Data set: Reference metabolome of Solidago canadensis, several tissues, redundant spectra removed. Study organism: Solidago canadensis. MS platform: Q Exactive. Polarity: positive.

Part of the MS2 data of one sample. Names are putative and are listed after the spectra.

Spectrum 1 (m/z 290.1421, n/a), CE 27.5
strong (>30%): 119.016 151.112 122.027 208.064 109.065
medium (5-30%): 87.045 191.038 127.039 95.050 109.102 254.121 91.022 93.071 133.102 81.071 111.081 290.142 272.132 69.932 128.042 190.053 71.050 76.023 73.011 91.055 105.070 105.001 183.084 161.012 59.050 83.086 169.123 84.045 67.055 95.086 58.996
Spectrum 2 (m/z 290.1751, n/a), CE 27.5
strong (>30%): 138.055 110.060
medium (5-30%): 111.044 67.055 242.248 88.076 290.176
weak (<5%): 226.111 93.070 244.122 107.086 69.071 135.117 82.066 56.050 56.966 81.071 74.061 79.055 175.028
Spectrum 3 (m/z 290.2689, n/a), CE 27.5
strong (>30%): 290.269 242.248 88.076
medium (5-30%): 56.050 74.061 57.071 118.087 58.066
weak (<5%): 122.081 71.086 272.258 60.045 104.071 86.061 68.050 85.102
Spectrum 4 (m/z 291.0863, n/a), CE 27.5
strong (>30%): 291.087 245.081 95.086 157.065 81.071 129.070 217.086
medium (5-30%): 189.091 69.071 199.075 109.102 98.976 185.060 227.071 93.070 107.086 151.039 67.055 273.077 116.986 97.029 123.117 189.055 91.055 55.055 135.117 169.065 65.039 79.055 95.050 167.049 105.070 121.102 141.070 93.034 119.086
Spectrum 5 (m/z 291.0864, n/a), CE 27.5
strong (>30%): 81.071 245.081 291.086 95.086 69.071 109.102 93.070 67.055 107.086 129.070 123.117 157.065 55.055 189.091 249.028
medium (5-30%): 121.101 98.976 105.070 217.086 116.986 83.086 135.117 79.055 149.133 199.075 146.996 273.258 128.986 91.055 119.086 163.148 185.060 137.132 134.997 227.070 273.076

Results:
1 (290.1421): Likely formula C13H23NO4S ([M+H]+, ion C13H24NO4S+).
Peak assignments: 290.142 = C13H24NO4S+ (precursor); 272.132 = C13H22NO3S+ (loss of H2O); 254.121 = C13H20NO2S+ (loss of 2 H2O); 208.064 = C7H14NO4S+ (loss of C6H10); 191.038 = C7H11O4S+ (loss of C6H13N); 190.053 = C7H12NO3S+; 183.084 = C10H15OS+; 169.123 = C10H17O2+; 151.112 = C10H15O+; 133.102 = C10H13+; 127.039 = C6H7O3+; 122.027 = C3H8NO2S+; 119.016 = C4H7O2S+; 111.081 = C7H11O+; 109.102 = C8H13+; 109.065 = C7H9O+; 105.070 = C8H9+; 105.001 = C3H5O2S+; 95.086 = C7H11+; 95.050 = C6H7O+; 93.071 = C7H9+; 91.055 = C7H7+; 91.022 = C3H7OS+; 87.045 = C4H7O2+; 84.045 = C4H6NO+; 83.086 = C6H11+; 81.071 = C6H9+; 76.023 = C2H6NS+; 73.011 = C3H5S+; 71.050 = C4H7O+; 67.055 = C5H7+; 59.050 = C3H7O+; 58.996 = C2H3S+
2 (290.1751): Composition C17H24NO3+; not identified further.
Peak assignments: 290.176 = C17H24NO3+ (precursor); 138.055 = C7H8NO2+; 111.044 = C6H7O2+; 110.060 = C6H8NO+; 88.076 = C4H10NO+; 67.055 = C5H7+
3 (290.2689): Composition C16H36NO3+; not identified further. Likely class: Organonitrogen compounds.
Peak assignments: 290.269 = C16H36NO3+ (precursor); 272.258 = C16H34NO2+ (loss of H2O); 242.248 = C15H32NO+ (loss of CH4O2); 122.081 = C4H12NO3+; 118.087 = C5H12NO2+; 88.076 = C4H10NO+; 74.061 = C3H8NO+; 71.086 = C5H11+; 60.045 = C2H6NO+; 58.066 = C3H8N+; 57.071 = C4H9+; 56.050 = C3H6N+
4 (291.0863): Likely formula C15H14O6 ([M+H]+, ion C15H15O6+).
Peak assignments: 291.087 = C15H15O6+ (precursor); 273.077 = C15H13O5+ (loss of H2O); 245.081 = C14H13O4+ (loss of CH2O2); 227.071 = C14H11O3+ (loss of CH2O2 + H2O); 217.086 = C13H13O3+ (loss of C2H2O3); 199.075 = C13H11O2+ (loss of C2H4O4); 189.091 = C12H13O2+; 189.055 = C11H9O3+; 185.060 = C12H9O2+; 169.065 = C12H9O+; 167.049 = C12H7O+; 157.065 = C11H9O+; 151.039 = C8H7O3+; 141.070 = C11H9+; 129.070 = C10H9+; 119.086 = C9H11+; 107.086 = C8H11+; 105.070 = C8H9+; 97.029 = C5H5O2+; 95.086 = C7H11+; 95.050 = C6H7O+; 93.070 = C7H9+; 93.034 = C6H5O+; 91.055 = C7H7+; 81.071 = C6H9+; 79.055 = C6H7+; 69.071 = C5H9+; 67.055 = C5H7+; 65.039 = C5H5+; 55.055 = C4H7+
5 (291.0864): Likely formula C15H14O6 ([M+H]+, ion C15H15O6+).
Peak assignments: 291.086 = C15H15O6+ (precursor); 273.076 = C15H13O5+ (loss of H2O); 245.081 = C14H13O4+ (loss of CH2O2); 227.070 = C14H11O3+ (loss of CH2O2 + H2O); 217.086 = C13H13O3+ (loss of C2H2O3); 199.075 = C13H11O2+ (loss of C2H4O4); 189.091 = C12H13O2+; 185.060 = C12H9O2+; 157.065 = C11H9O+; 129.070 = C10H9+; 119.086 = C9H11+; 107.086 = C8H11+; 105.070 = C8H9+; 95.086 = C7H11+; 93.070 = C7H9+; 91.055 = C7H7+; 81.071 = C6H9+; 79.055 = C6H7+; 69.071 = C5H9+; 67.055 = C5H7+; 55.055 = C4H7+
